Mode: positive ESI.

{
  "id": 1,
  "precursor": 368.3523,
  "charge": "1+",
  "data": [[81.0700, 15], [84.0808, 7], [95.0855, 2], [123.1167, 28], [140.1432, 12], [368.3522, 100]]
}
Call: Ion C23H46NO2+, likely [M+H]+ of C23H45NO2; structure open. tR 328 s.
Structure candidates for C23H45NO2 [M+H]+, most likely first: 46% (2,2,6,6-tetramethylpiperidin-4-yl) tetradecanoate, CCCCCCCCCCCCCC(=O)OC1CC(C)(C)NC(C)(C)C1 | 54% not listed
Peaks: m/z 81.0700 C6H9+ | m/z 84.0808 C5H10N+ | m/z 95.0855 C7H11+ | m/z 123.1167 C9H15+ | m/z 140.1432 C9H18N+ | m/z 368.3522 C23H46NO2+ precursor

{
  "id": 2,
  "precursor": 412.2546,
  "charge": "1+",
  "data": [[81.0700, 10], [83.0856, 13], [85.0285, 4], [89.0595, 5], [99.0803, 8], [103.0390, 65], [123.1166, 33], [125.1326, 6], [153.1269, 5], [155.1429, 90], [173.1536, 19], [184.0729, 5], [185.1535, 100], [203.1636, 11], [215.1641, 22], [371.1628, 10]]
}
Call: Ion C18H38NO9+, likely [M+NH4]+ of C18H34O9; structure open. tR 311 s.
Peaks: m/z 81.0700 C6H9+ | m/z 83.0856 C6H11+ | m/z 85.0285 C4H5O2+ | m/z 89.0595 C4H9O2+ | m/z 99.0803 C6H11O+ | m/z 103.0390 C4H7O3+ | m/z 123.1166 C9H15+ | m/z 125.1326 C9H17+ | m/z 153.1269 C10H17O+ | m/z 155.1429 C10H19O+ | m/z 173.1536 C10H21O2+ | m/z 185.1535 C11H21O2+ | m/z 203.1636 C11H23O3+ | m/z 215.1641 C12H23O3+

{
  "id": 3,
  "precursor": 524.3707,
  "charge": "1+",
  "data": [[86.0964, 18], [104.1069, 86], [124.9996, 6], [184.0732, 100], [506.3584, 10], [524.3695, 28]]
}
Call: Lipid: LPC 18:0 (C26H54NO7P, [M+H]+). tR 331 s.
Peaks: m/z 86.0964 C5H12N+ | m/z 104.1069 C5H14NO+ | m/z 124.9996 C2H6O4P+ | m/z 184.0732 C5H15NO4P+ | m/z 506.3584 C26H53NO6P+ | m/z 524.3695 C26H55NO7P+ precursor

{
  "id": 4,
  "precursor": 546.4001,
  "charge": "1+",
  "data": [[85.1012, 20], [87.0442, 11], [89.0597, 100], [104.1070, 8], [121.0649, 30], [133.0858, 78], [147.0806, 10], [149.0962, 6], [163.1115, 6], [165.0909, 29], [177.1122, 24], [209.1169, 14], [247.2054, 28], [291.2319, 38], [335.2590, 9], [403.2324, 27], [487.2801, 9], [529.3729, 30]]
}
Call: Composition C29H56NO8+; not identified further. tR 334 s.
Peaks: m/z 85.1012 C6H13+ | m/z 87.0442 C4H7O2+ | m/z 121.0649 C8H9O+ | m/z 147.0806 C10H11O+ | m/z 149.0962 C10H13O+ | m/z 163.1115 C11H15O+ | m/z 165.0909 C10H13O2+ | m/z 209.1169 C12H17O3+ | m/z 247.2054 C17H27O+ | m/z 291.2319 C19H31O2+ | m/z 403.2324 C20H35O8+ | m/z 529.3729 C29H53O8+

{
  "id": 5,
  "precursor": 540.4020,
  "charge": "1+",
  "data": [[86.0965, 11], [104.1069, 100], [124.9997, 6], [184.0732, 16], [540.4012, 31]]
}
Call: Composition C27H59NO7P+; not identified further. Likely class: Glycerophospholipids. tR 325 s.
Peaks: m/z 86.0965 C5H12N+ | m/z 104.1069 C5H14NO+ | m/z 124.9997 C2H6O4P+ | m/z 184.0732 C5H15NO4P+ | m/z 540.4012 C27H59NO7P+ precursor

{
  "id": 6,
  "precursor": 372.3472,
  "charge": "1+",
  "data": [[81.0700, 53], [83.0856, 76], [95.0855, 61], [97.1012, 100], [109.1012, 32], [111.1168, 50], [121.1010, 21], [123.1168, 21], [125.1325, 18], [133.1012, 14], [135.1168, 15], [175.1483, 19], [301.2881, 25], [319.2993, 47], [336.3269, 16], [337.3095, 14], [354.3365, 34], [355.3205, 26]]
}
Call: Composition C22H46NO3+; not identified further. tR 316 s.
Peaks: m/z 81.0700 C6H9+ | m/z 83.0856 C6H11+ | m/z 95.0855 C7H11+ | m/z 97.1012 C7H13+ | m/z 109.1012 C8H13+ | m/z 111.1168 C8H15+ | m/z 121.1010 C9H13+ | m/z 123.1168 C9H15+ | m/z 125.1325 C9H17+ | m/z 133.1012 C10H13+ | m/z 135.1168 C10H15+ | m/z 175.1483 C13H19+ | m/z 301.2881 C22H37+ | m/z 319.2993 C22H39O+ | m/z 336.3269 C22H42NO+ | m/z 337.3095 C22H41O2+ | m/z 354.3365 C22H44NO2+ | m/z 355.3205 C22H43O3+

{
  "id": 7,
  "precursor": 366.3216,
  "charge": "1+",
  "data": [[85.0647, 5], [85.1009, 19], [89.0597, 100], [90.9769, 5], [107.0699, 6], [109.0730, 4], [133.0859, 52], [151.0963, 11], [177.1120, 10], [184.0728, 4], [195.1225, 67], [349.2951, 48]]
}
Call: Ion C19H44NO5+, likely [M+NH4]+ of C19H40O5; structure open. Likely class: Organooxygen compounds. tR 325 s.
Structure candidates for C19H40O5 [M+NH4]+, most likely first: 49% 2-[2-[2-(2-undecoxyethoxy)ethoxy]ethoxy]ethanol, CCCCCCCCCCCOCCOCCOCCOCCO | 51% not listed
Peaks: m/z 85.0647 C5H9O+ | m/z 85.1009 C6H13+ | m/z 107.0699 C4H11O3+ | m/z 151.0963 C6H15O4+ | m/z 195.1225 C8H19O5+ | m/z 349.2951 C19H41O5+

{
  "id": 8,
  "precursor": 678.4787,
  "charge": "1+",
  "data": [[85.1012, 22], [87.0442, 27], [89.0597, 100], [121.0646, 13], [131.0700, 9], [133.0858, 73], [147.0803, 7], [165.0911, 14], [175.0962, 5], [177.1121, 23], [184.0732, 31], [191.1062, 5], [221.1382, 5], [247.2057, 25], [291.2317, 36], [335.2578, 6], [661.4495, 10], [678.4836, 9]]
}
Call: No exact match. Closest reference: Nonoxynol-9, CCCCCCCCCc1ccc(OCCOCCOCCOCCOCCOCCOCCOCCOCCO)cc1 ([M+NH4]+ 634.4525), shifted by +44.0262 (+C2H4O). (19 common, 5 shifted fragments) Formula C35H64O11, [M+NH4]+. The scaffold is a hypothesis. tR 325 s.
Peaks: m/z 85.1012 C6H13+ | m/z 87.0442 C4H7O2+ | m/z 89.0597 C4H9O2+ | m/z 121.0646 C8H9O+ | m/z 131.0700 C6H11O3+ | m/z 133.0858 C6H13O3+ | m/z 147.0803 C10H11O+ | m/z 165.0911 C10H13O2+ | m/z 175.0962 C8H15O4+ | m/z 177.1121 C8H17O4+ | m/z 191.1062 C12H15O2+ | m/z 221.1382 C10H21O5+ | m/z 247.2057 C17H27O+ | m/z 291.2317 C19H31O2+ | m/z 335.2578 C21H35O3+ | m/z 661.4495 C35H65O11+ | m/z 678.4836 C35H68NO11+ precursor

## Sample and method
Organism or sample type: Tunicata
MS platform: Q Exactive
Preparation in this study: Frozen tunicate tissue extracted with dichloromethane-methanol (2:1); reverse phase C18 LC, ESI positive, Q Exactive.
Strain: Didemnum sp - Black and cream patch
Method: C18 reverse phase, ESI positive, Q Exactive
Extract: dichloromethane-methanol (2:1)
Material: tunicate tissue
Dataset: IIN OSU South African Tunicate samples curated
